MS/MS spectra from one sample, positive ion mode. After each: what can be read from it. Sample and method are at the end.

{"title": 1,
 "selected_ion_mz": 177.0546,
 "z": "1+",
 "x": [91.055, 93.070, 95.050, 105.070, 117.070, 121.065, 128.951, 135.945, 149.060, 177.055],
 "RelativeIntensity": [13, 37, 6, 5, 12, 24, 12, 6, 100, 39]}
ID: Composition C10H9O3+; not identified further. Class: Benzofurans. tR 189 s.
Peak assignments: 91.055: C7H7+; 93.070: C7H9+; 95.050: C6H7O+; 105.070: C8H9+; 121.065: C8H9O+; 149.060: C9H9O2+; 177.055: precursor

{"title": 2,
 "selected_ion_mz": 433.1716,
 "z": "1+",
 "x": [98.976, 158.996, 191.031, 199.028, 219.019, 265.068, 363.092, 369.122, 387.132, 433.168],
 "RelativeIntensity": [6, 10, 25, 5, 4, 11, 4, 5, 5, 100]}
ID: Unassigned. tR 162 s.

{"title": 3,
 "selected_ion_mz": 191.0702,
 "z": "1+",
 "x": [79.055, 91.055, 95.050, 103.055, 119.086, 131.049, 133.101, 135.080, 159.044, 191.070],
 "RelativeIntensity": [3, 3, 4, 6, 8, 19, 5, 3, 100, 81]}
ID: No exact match. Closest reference: Sinapyl alcohol, COc1cc(C=CCO)cc(OC)c1O ([M+H-H2O]+ 193.0859), shifted by -2.0157 (-H2). Ion formula C11H11O3+. Treat the relationship as a lead only. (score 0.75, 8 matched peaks). tR 188 s.
Peak assignments: 79.055: C6H7+; 91.055: C7H7+; 95.050: C6H7O+; 103.055: C8H7+; 119.086: C9H11+; 131.049: C9H7O+; 135.080: C9H11O+; 159.044: C10H7O2+; 191.070: precursor

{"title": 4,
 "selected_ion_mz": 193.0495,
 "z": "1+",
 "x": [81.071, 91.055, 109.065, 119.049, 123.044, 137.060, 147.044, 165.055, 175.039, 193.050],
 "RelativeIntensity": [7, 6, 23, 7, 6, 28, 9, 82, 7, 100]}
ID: Composition C10H9O4+; not identified further. May be an in-source fragment. tR 158 s.
Peak assignments: 91.055: C7H7+; 109.065: C7H9O+; 119.049: C8H7O+; 123.044: C7H7O2+; 137.060: C8H9O2+; 147.044: C9H7O2+; 165.055: C9H9O3+; 175.039: C10H7O3+; 193.050: precursor

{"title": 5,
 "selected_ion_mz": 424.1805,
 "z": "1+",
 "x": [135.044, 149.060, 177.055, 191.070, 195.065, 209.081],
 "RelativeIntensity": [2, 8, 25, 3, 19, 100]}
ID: C17H30NO11+; most likely C17H26O11 as [M+NH4]+. No structure assigned. tR 176 s.
Peak assignments: 149.060: C9H9O2+; 177.055: C10H9O3+; 195.065: C10H11O4+; 209.081: C11H13O4+
Chance of each structure for C17H26O11 [M+NH4]+: 29% Ipolamiide, COC(=O)C1=COC(OC2OC(CO)C(O)C(O)C2O)C2C(C)(O)CCC12O; 6% 5,9-epi-penstemoside, COC(=O)C1=COC(OC2OC(CO)C(O)C(O)C2O)C2C(C)CC(O)C12O; 6% Shanzhiside methyl ester, COC(=O)C1=COC(OC2OC(CO)C(O)C(O)C2O)C2C1C(O)CC2(C)O; 59% not listed

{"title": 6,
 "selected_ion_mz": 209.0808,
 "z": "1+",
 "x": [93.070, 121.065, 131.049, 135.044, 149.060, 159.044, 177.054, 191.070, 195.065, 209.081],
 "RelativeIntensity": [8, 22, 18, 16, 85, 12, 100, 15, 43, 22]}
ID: Composition C11H13O4+; not identified further. tR 188 s.
Peak assignments: 93.070: C7H9+; 121.065: C8H9O+; 131.049: C9H7O+; 135.044: C8H7O2+; 149.060: C9H9O2+; 159.044: C10H7O2+; 177.054: C10H9O3+; 191.070: C11H11O3+; 195.065: C10H11O4+; 209.081: precursor

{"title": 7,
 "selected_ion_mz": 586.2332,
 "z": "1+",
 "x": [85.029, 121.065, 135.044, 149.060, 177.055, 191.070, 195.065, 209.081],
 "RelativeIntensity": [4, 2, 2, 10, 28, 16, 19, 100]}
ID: C23H40NO16+; most likely C23H36O16 as [M+NH4]+. No structure assigned. tR 169 s.
Peak assignments: 149.060: C9H9O2+; 177.055: C10H9O3+; 191.070: C11H11O3+; 195.065: C10H11O4+; 209.081: C11H13O4+
Chance of each structure for C23H36O16 [M+NH4]+: 12% COC(=O)C1=COC(OC2OC(COC3OC(CO)C(O)C(O)C3O)C(O)C(O)C2O)C2C(C)(O)CCC12O; 6% COC(=O)C1=COC(OC2OC(COC3OC(CO)C(O)C(O)C3O)C(O)C(O)C2O)C2C(C)C(O)CC12O; 82% not listed

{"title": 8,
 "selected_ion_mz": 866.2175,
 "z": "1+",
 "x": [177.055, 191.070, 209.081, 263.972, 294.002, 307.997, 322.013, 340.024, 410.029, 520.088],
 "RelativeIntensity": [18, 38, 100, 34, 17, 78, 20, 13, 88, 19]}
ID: No confident match or formula. tR 172 s.

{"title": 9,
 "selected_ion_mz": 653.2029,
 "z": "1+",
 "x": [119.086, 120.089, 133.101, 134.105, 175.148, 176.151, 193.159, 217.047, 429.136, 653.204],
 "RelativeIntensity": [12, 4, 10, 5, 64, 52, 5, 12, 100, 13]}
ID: No annotation. tR 193 s.

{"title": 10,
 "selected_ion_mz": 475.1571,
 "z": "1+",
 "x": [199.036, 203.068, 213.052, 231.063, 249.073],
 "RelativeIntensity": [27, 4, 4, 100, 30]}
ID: Composition C22H28NaO10+; not identified further. tR 198 s.
Peak assignments: 199.036: C10H8NaO3+; 203.068: C10H12NaO3+; 213.052: C11H10NaO3+; 231.063: C11H12NaO4+; 249.073: C11H14NaO5+
Chance of each structure for C11H14O5 [2M+Na]+: 30% Genipin, COC(=O)C1=COC(O)C2C(CO)=CCC12; 70% not listed

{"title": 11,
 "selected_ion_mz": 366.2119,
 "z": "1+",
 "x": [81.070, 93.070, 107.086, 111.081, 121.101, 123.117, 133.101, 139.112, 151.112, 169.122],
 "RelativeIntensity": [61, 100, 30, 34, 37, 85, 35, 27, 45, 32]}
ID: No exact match. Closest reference: [(2S,3R,4S,5S,6R)-3,4,5-trihydroxy-6-(hydroxymethyl)oxan-2-yl] (2E,6E)-8-hydroxy-2,6-dimethylocta-2,6-dienoate, CC(=CCO)CCC=C(C)C(=O)OC1OC(CO)C(O)C(O)C1O ([M+NH4]+ 364.1966), shifted by +2.0157 (+H2). Formula C16H28O8, [M+NH4]+. Treat the relationship as a lead only. tR 173 s.
Peak assignments: 81.070: C6H9+; 93.070: C7H9+; 107.086: C8H11+; 111.081: C7H11O+; 121.101: C9H13+; 123.117: C9H15+; 133.101: C10H13+; 139.112: C9H15O+; 151.112: C10H15O+; 169.122: C10H17O2+

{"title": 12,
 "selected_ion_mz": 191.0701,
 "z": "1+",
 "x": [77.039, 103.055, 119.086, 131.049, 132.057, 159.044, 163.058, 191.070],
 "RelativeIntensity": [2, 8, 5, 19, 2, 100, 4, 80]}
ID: Composition C11H11O3+; not identified further. tR 171 s.
Peak assignments: 103.055: C8H7+; 119.086: C9H11+; 131.049: C9H7O+; 159.044: C10H7O2+; 191.070: precursor

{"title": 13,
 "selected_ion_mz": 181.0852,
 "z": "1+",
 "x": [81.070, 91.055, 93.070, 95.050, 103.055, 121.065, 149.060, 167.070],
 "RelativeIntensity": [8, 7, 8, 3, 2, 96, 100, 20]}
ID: Composition C10H13O3+; not identified further. tR 169 s.
Peak assignments: 81.070: C6H9+; 91.055: C7H7+; 93.070: C7H9+; 121.065: C8H9O+; 149.060: C9H9O2+; 167.070: C9H11O3+

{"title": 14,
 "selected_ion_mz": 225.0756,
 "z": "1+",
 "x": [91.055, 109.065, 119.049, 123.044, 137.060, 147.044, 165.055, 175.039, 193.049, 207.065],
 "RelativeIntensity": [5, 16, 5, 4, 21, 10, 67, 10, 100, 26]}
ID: Composition C11H13O5+; not identified further. tR 167 s.
Peak assignments: 91.055: C7H7+; 109.065: C7H9O+; 119.049: C8H7O+; 123.044: C7H7O2+; 137.060: C8H9O2+; 147.044: C9H7O2+; 165.055: C9H9O3+; 175.039: C10H7O3+; 193.049: C10H9O4+; 207.065: C11H11O4+

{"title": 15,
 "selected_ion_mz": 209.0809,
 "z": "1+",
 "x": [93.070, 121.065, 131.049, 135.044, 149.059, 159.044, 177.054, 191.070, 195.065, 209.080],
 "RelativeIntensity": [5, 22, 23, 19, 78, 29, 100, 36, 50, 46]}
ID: Composition C11H13O4+; not identified further. tR 165 s.
Peak assignments: 93.070: C7H9+; 121.065: C8H9O+; 131.049: C9H7O+; 135.044: C8H7O2+; 149.059: C9H9O2+; 159.044: C10H7O2+; 177.054: C10H9O3+; 191.070: C11H11O3+; 195.065: C10H11O4+; 209.080: precursor

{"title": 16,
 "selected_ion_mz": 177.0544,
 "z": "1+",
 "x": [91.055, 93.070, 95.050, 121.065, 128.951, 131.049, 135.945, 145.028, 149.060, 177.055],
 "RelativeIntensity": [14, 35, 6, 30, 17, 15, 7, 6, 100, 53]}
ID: Composition C10H9O3+; not identified further. tR 177 s.
Peak assignments: 91.055: C7H7+; 93.070: C7H9+; 95.050: C6H7O+; 121.065: C8H9O+; 131.049: C9H7O+; 145.028: C9H5O2+; 149.060: C9H9O2+; 177.055: precursor

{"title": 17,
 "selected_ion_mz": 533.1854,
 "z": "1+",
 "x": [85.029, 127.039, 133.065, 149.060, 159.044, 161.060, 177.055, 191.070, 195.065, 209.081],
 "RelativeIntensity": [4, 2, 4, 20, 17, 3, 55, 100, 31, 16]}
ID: Composition C23H33O14+; not identified further. tR 171 s.
Peak assignments: 85.029: C4H5O2+; 149.060: C9H9O2+; 159.044: C10H7O2+; 177.055: C10H9O3+; 191.070: C11H11O3+; 195.065: C10H11O4+; 209.081: C11H13O4+
Chance of each structure: 5% COC(=O)C1=COC(OC2OC(COC3OC(CO)C(O)C(O)C3O)C(O)C(O)C2O)C2C1C=CC2(C)O as [M+H-H2O]+ (in silico); 4% COC(=O)C1=COC(OC2OC(CO)C(O)C(O)C2O)C2C1C=CC2(C)OC1OC(CO)C(O)C(O)C1O as [M+H-H2O]+ (in silico); 3% COC(=O)C1=COC(OC2OC(COC(C)=O)C(O)C(O)C2O)C2C1C(OC(C)=O)CC2(C)OC(C)=O as [M+H]+; 88% not listed

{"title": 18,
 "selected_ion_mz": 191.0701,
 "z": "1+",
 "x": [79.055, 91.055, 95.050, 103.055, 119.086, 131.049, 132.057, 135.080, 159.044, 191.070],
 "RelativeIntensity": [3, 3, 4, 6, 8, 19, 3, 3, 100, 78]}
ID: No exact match. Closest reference: Sinapyl alcohol, COc1cc(C=CCO)cc(OC)c1O ([M+H-H2O]+ 193.0859), shifted by -2.0157 (-H2). That gives C11H11O3+. The link is tentative. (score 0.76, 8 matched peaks). tR 195 s.
Peak assignments: 79.055: C6H7+; 91.055: C7H7+; 95.050: C6H7O+; 103.055: C8H7+; 119.086: C9H11+; 131.049: C9H7O+; 135.080: C9H11O+; 159.044: C10H7O2+; 191.070: precursor

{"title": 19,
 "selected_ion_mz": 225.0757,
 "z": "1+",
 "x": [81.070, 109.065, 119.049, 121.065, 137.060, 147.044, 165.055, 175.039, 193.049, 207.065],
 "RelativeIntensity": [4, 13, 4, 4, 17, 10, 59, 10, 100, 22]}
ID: Composition C11H13O5+; not identified further. tR 193 s.
Peak assignments: 109.065: C7H9O+; 137.060: C8H9O2+; 147.044: C9H7O2+; 165.055: C9H9O3+; 175.039: C10H7O3+; 193.049: C10H9O4+; 207.065: C11H11O4+

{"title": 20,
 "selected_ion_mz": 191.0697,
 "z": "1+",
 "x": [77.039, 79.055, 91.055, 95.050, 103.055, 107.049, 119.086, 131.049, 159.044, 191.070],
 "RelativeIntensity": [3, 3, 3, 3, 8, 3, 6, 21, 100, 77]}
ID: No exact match. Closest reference: Sinapyl alcohol, COc1cc(C=CCO)cc(OC)c1O ([M+H-H2O]+ 193.0859), shifted by -2.0157 (-H2). Ion formula C11H11O3+. Treat the relationship as a lead only. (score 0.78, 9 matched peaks) Co-elutes with scan 15, which gives this ion as a fragment: possibly formed in the source. tR 166 s.
Peak assignments: 77.039: C6H5+; 79.055: C6H7+; 91.055: C7H7+; 95.050: C6H7O+; 103.055: C8H7+; 107.049: C7H7O+; 119.086: C9H11+; 131.049: C9H7O+; 159.044: C10H7O2+; 191.070: precursor

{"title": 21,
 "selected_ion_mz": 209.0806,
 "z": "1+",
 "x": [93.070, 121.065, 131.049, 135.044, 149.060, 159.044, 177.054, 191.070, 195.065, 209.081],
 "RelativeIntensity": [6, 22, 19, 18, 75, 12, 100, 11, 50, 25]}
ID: Composition C11H13O4+; not identified further. May be an in-source fragment. tR 182 s.
Peak assignments: 93.070: C7H9+; 121.065: C8H9O+; 131.049: C9H7O+; 135.044: C8H7O2+; 149.060: C9H9O2+; 159.044: C10H7O2+; 177.054: C10H9O3+; 191.070: C11H11O3+; 195.065: C10H11O4+; 209.081: precursor

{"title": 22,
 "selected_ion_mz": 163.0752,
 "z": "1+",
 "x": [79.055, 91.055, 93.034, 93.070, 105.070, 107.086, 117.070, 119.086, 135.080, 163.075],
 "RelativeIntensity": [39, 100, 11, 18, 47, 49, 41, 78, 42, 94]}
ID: Composition C10H11O2+; not identified further. tR 178 s.
Peak assignments: 79.055: C6H7+; 91.055: C7H7+; 93.034: C6H5O+; 93.070: C7H9+; 105.070: C8H9+; 107.086: C8H11+; 117.070: C9H9+; 119.086: C9H11+; 135.080: C9H11O+; 163.075: precursor

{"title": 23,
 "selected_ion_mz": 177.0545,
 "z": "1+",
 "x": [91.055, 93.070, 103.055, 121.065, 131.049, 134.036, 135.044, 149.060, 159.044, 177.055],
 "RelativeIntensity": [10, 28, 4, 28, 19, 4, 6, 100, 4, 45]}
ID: Composition C10H9O3+; not identified further. tR 170 s.
Peak assignments: 91.055: C7H7+; 93.070: C7H9+; 121.065: C8H9O+; 131.049: C9H7O+; 135.044: C8H7O2+; 149.060: C9H9O2+; 159.044: C10H7O2+; 177.055: precursor

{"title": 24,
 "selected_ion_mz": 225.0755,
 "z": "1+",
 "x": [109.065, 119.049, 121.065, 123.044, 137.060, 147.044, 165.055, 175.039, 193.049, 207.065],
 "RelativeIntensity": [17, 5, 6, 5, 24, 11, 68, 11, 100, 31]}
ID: Composition C11H13O5+; not identified further. tR 161 s.
Peak assignments: 109.065: C7H9O+; 119.049: C8H7O+; 121.065: C8H9O+; 123.044: C7H7O2+; 137.060: C8H9O2+; 147.044: C9H7O2+; 165.055: C9H9O3+; 175.039: C10H7O3+; 193.049: C10H9O4+; 207.065: C11H11O4+

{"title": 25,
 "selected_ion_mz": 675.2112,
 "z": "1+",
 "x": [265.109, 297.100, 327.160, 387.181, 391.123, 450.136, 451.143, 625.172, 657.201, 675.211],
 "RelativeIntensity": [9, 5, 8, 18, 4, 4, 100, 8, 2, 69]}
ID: Formula only (level 4): C35H27FN8O6, [M+H]+. tR 190 s.
Peak assignments: 297.100: C12H14FN4O4+; 391.123: C29H15N2+; 675.211: precursor

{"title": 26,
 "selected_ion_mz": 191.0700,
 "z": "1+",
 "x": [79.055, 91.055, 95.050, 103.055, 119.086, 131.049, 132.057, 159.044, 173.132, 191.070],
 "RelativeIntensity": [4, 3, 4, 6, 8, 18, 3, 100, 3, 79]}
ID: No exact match. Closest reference: Sinapyl alcohol, COc1cc(C=CCO)cc(OC)c1O ([M+H-H2O]+ 193.0859), shifted by -2.0157 (-H2). That gives C11H11O3+. The link is tentative. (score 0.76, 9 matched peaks). tR 177 s.
Peak assignments: 79.055: C6H7+; 91.055: C7H7+; 95.050: C6H7O+; 103.055: C8H7+; 119.086: C9H11+; 131.049: C9H7O+; 159.044: C10H7O2+; 191.070: precursor

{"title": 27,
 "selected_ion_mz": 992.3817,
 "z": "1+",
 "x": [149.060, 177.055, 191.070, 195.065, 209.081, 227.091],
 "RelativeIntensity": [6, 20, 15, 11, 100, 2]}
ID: Not annotated. tR 171 s.

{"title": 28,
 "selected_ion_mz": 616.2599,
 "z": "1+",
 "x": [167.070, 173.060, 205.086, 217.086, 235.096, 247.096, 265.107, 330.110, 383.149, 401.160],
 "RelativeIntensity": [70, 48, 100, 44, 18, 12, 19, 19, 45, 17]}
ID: C28H42NO14+; most likely C28H38O14 as [M+NH4]+. No structure assigned. Class: Lignan glycosides. tR 188 s.
Peak assignments: 167.070: C9H11O3+; 173.060: C11H9O2+; 205.086: C12H13O3+; 217.086: C13H13O3+; 235.096: C13H15O4+; 247.096: C14H15O4+; 265.107: C14H17O5+; 330.110: C18H18O6+•

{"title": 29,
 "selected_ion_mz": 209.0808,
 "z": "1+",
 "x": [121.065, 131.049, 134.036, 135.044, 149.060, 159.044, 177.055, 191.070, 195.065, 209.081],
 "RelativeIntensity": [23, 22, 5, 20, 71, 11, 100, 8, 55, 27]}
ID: Composition C11H13O4+; not identified further. May be an in-source fragment. tR 176 s.
Peak assignments: 121.065: C8H9O+; 131.049: C9H7O+; 135.044: C8H7O2+; 149.060: C9H9O2+; 159.044: C10H7O2+; 177.055: C10H9O3+; 191.070: C11H11O3+; 195.065: C10H11O4+; 209.081: precursor

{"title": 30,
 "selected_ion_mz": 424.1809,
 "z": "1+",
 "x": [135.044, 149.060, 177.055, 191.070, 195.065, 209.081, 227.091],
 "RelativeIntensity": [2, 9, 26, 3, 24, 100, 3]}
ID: C17H30NO11+; most likely C17H26O11 as [M+NH4]+. No structure assigned. tR 183 s.
Peak assignments: 149.060: C9H9O2+; 177.055: C10H9O3+; 195.065: C10H11O4+; 209.081: C11H13O4+
Chance of each structure for C17H26O11 [M+NH4]+: 29% Ipolamiide, COC(=O)C1=COC(OC2OC(CO)C(O)C(O)C2O)C2C(C)(O)CCC12O; 6% 5,9-epi-penstemoside, COC(=O)C1=COC(OC2OC(CO)C(O)C(O)C2O)C2C(C)CC(O)C12O; 6% Shanzhiside methyl ester, COC(=O)C1=COC(OC2OC(CO)C(O)C(O)C2O)C2C1C(O)CC2(C)O; 59% not listed

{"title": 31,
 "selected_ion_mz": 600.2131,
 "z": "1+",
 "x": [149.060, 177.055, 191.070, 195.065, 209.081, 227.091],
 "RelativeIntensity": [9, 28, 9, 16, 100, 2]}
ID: Composition C23H38NO17+; not identified further. tR 175 s.
Peak assignments: 149.060: C9H9O2+; 177.055: C10H9O3+; 191.070: C11H11O3+; 195.065: C10H11O4+; 209.081: C11H13O4+

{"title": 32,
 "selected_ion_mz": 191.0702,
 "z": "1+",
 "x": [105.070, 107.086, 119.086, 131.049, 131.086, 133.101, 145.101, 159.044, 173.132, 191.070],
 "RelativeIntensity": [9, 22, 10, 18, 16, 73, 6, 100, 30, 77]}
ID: Composition C11H11O3+; not identified further. May be an in-source fragment. tR 183 s.
Peak assignments: 105.070: C8H9+; 107.086: C8H11+; 119.086: C9H11+; 131.049: C9H7O+; 159.044: C10H7O2+; 191.070: precursor

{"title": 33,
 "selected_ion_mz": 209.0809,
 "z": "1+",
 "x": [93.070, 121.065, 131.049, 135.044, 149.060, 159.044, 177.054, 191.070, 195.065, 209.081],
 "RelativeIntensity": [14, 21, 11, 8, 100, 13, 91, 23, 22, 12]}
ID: Composition C11H13O4+; not identified further. May be an in-source fragment. tR 193 s.
Peak assignments: 93.070: C7H9+; 121.065: C8H9O+; 131.049: C9H7O+; 135.044: C8H7O2+; 149.060: C9H9O2+; 159.044: C10H7O2+; 177.054: C10H9O3+; 191.070: C11H11O3+; 195.065: C10H11O4+; 209.081: precursor

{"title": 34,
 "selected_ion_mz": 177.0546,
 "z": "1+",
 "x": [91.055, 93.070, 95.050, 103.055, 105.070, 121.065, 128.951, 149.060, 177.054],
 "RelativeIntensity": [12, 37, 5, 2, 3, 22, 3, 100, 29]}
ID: Composition C10H9O3+; not identified further. tR 194 s.
Peak assignments: 91.055: C7H7+; 93.070: C7H9+; 95.050: C6H7O+; 121.065: C8H9O+; 149.060: C9H9O2+; 177.054: precursor

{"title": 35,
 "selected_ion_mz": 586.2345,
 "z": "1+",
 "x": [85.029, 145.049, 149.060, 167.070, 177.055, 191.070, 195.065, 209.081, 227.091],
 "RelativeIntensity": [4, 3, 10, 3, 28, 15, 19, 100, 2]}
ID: C23H40NO16+; most likely C23H36O16 as [M+NH4]+. No structure assigned. Class: Prenol lipids. tR 174 s.
Peak assignments: 85.029: C4H5O2+; 149.060: C9H9O2+; 177.055: C10H9O3+; 191.070: C11H11O3+; 195.065: C10H11O4+; 209.081: C11H13O4+
Chance of each structure for C23H36O16 [M+NH4]+: 12% COC(=O)C1=COC(OC2OC(COC3OC(CO)C(O)C(O)C3O)C(O)C(O)C2O)C2C(C)(O)CCC12O; 6% COC(=O)C1=COC(OC2OC(COC3OC(CO)C(O)C(O)C3O)C(O)C(O)C2O)C2C(C)C(O)CC12O; 82% not listed

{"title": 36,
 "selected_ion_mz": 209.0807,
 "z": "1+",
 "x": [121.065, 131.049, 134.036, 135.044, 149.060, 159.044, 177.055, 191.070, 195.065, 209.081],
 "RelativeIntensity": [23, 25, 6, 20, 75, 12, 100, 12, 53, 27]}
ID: Composition C11H13O4+; not identified further. May be an in-source fragment. tR 171 s.
Peak assignments: 121.065: C8H9O+; 131.049: C9H7O+; 135.044: C8H7O2+; 149.060: C9H9O2+; 159.044: C10H7O2+; 177.055: C10H9O3+; 191.070: C11H11O3+; 195.065: C10H11O4+; 209.081: precursor

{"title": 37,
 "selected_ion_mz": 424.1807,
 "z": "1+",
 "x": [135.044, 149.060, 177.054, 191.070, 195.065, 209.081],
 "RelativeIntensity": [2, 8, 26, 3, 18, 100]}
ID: C17H30NO11+; most likely C17H26O11 as [M+NH4]+. No structure assigned. Class: Prenol lipids. tR 170 s.
Peak assignments: 149.060: C9H9O2+; 177.054: C10H9O3+; 195.065: C10H11O4+; 209.081: C11H13O4+
Chance of each structure for C17H26O11 [M+NH4]+: 29% Ipolamiide, COC(=O)C1=COC(OC2OC(CO)C(O)C(O)C2O)C2C(C)(O)CCC12O; 6% 5,9-epi-penstemoside, COC(=O)C1=COC(OC2OC(CO)C(O)C(O)C2O)C2C(C)CC(O)C12O; 6% Shanzhiside methyl ester, COC(=O)C1=COC(OC2OC(CO)C(O)C(O)C2O)C2C1C(O)CC2(C)O; 59% not listed

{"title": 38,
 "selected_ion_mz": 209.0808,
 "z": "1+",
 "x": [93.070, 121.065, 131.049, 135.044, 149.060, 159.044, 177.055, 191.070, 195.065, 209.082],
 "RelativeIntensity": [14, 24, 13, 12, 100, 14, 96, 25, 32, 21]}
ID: Composition C11H13O4+; not identified further. tR 159 s.
Peak assignments: 93.070: C7H9+; 121.065: C8H9O+; 131.049: C9H7O+; 135.044: C8H7O2+; 149.060: C9H9O2+; 159.044: C10H7O2+; 177.055: C10H9O3+; 191.070: C11H11O3+; 195.065: C10H11O4+; 209.082: precursor

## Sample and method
Organism or sample type: Stachytarpheta cayennensis
Instrument: Q Exactive
Material: plant
Extract: methanol-water (4:1)
Method: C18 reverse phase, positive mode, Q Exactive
Latitude and longitude as deposited: 21.62 N, 158.02 W
Project: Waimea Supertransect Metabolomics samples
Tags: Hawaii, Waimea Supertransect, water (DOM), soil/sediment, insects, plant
